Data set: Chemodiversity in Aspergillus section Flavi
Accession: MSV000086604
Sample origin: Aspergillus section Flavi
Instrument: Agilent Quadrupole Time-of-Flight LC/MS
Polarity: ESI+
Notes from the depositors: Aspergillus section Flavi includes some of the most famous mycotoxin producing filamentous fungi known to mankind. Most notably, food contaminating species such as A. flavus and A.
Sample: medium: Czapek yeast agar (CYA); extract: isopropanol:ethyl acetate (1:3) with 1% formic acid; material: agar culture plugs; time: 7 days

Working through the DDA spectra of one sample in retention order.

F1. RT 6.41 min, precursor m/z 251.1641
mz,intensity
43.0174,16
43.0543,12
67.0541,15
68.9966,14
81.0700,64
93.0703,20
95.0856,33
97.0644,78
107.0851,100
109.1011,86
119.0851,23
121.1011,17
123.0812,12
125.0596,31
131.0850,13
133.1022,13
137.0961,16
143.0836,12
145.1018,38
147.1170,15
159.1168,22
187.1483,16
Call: Fragment formulas: 109.1011 C8H13+, 107.0851 C8H11+, 97.0644 C6H9O+, 81.0700 C6H9+. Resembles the [M+H-H2O]+ spectrum of 2-Methyl-6-methylidene-9-propan-2-yl-11-oxatricyclo[6.2.1.01,5]undecan-8-ol (C=C1CC2(O)OC3(CC2C(C)C)C(C)CCC13, m/z 219.1743); the precursor differs by +O2. That gives C15H23O3+. Treat the relationship as a lead only.

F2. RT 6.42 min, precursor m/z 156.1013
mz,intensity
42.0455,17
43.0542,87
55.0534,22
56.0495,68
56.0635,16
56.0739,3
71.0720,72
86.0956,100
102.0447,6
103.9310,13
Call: Composition C8H14NO2+; not identified further.
Possible structures for C8H15NO3 [M+H-H2O]+ (probability): 2-[acetyl(methyl)amino]-3-methylbutanoic acid, CC(=O)N(C)C(C(=O)O)C(C)C, p=0.19; something else, p=0.81

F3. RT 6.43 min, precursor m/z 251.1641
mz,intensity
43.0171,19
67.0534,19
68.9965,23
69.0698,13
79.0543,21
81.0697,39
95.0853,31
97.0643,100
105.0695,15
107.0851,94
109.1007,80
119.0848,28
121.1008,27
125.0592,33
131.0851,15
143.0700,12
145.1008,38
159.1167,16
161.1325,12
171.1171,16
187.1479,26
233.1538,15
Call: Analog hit: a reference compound | CC1CCC2(CO)C(C(=O)O)=CCCC2C1(C)CCC(CO)CCO | [M+H-2H2O]+ | delta -68.0626 | -C5H8. Ion formula C15H23O3+. The scaffold is a hypothesis.

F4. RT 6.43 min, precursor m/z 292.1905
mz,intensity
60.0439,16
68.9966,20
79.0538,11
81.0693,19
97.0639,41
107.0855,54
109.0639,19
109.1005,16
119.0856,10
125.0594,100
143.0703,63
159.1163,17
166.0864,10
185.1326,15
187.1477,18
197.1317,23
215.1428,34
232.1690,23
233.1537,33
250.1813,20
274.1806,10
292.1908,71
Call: Composition C17H26NO3+; not identified further.

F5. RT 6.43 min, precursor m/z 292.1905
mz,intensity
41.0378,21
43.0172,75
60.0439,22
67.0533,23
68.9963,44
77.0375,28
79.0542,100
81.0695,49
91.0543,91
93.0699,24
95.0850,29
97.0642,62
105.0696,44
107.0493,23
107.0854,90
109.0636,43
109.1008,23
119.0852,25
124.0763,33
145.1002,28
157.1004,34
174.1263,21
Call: C17H26NO3+; most likely C17H25NO3 as [M+H]+. No structure assigned.
Possible structures for C17H25NO3 [M+H]+ (probability): C=C1OC2(C)C(CC)C(=O)NC12C(O)C1(C)C=CCCC1, p=0.07; CC=CC(C)=CC(C)C(=O)CCCC1CC(=O)NC(=O)C1 (in silico), p=0.03; something else, p=0.90

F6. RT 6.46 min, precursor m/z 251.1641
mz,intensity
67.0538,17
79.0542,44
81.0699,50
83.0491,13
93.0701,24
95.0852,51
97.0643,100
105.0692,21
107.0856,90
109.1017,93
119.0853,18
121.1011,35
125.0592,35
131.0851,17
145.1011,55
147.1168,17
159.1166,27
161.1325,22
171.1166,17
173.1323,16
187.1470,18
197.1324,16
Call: Peaks explained: 109.1017 C8H13+, 97.0643 C6H9O+. C15H23O3+; most likely C15H22O3 as [M+H]+. No structure assigned.
Possible structures for C15H22O3 [M+H]+ (probability): isotrichodermol, CC1=CC2OC3C(O)CC(C)(C2(C)CC1)C31CO1, p=0.14; something else, p=0.86

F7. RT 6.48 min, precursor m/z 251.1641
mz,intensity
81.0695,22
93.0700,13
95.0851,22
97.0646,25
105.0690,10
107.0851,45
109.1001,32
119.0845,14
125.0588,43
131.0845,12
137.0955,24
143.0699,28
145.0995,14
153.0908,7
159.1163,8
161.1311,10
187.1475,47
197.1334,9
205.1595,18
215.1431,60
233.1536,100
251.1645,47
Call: Main product ions: 233.1536 C15H21O2+, 215.1431 C15H19O+, 187.1475 C14H19+, 125.0588 C7H9O2+, 109.1001 C8H13+, 107.0851 C8H11+. Composition C15H23O3+; not identified further.

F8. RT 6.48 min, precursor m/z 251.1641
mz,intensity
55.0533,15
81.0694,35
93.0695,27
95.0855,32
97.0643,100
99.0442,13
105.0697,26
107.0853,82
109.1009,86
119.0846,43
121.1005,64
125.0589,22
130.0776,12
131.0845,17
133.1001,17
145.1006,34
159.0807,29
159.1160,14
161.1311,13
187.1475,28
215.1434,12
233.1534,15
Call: Fragments: 109.1009 C8H13+, 107.0853 C8H11+, 97.0643 C6H9O+. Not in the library, but it fragments like 7-methylidene-10-oxo-4-propan-2-ylundec-5-enoic acid (C=C(C=CC(CCC(=O)O)C(C)C)CCC(C)=O) offset by -2.0157 = -H2. Formula C15H22O3, [M+H]+. The formula is firmer than the structure.

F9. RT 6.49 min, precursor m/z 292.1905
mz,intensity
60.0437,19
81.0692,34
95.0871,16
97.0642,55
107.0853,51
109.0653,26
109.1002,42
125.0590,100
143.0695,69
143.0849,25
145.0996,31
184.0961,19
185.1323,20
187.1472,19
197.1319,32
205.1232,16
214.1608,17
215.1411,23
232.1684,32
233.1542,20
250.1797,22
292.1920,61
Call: Not annotated.

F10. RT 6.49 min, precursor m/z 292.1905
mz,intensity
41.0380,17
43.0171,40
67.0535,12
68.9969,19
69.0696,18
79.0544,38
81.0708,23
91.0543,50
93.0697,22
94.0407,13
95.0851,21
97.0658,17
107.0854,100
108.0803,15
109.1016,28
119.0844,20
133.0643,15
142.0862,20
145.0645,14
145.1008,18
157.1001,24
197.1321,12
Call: C17H26NO3+; most likely C17H25NO3 as [M+H]+. No structure assigned.
Possible structures for C17H25NO3 [M+H]+ (probability): C=C1OC2(C)C(CC)C(=O)NC12C(O)C1(C)C=CCCC1, p=0.07; CC=CC(C)=CC(C)C(=O)CCCC1CC(=O)NC(=O)C1 (in silico), p=0.03; something else, p=0.90

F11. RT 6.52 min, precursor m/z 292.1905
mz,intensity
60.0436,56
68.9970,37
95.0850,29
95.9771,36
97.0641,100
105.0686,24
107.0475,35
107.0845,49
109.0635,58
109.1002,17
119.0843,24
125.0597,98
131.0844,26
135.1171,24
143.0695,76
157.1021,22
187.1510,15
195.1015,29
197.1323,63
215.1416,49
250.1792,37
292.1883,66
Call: C17H26NO3+; most likely C17H25NO3 as [M+H]+. No structure assigned.
Possible structures for C17H25NO3 [M+H]+ (probability): C=C1CCCC2(C)CC3OC(=O)C(CNC(C)=O)C3CC12 (in silico), p=0.20; CC(=O)N1CC23OC(CC2CC12CCCCCC2)C1OC13, p=0.09; something else, p=0.71

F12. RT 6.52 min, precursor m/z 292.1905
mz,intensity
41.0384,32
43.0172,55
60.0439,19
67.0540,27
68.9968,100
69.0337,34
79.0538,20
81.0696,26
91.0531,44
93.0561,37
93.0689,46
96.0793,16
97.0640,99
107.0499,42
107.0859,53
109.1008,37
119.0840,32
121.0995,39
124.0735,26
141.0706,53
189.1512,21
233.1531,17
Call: Composition C17H26NO3+; not identified further.
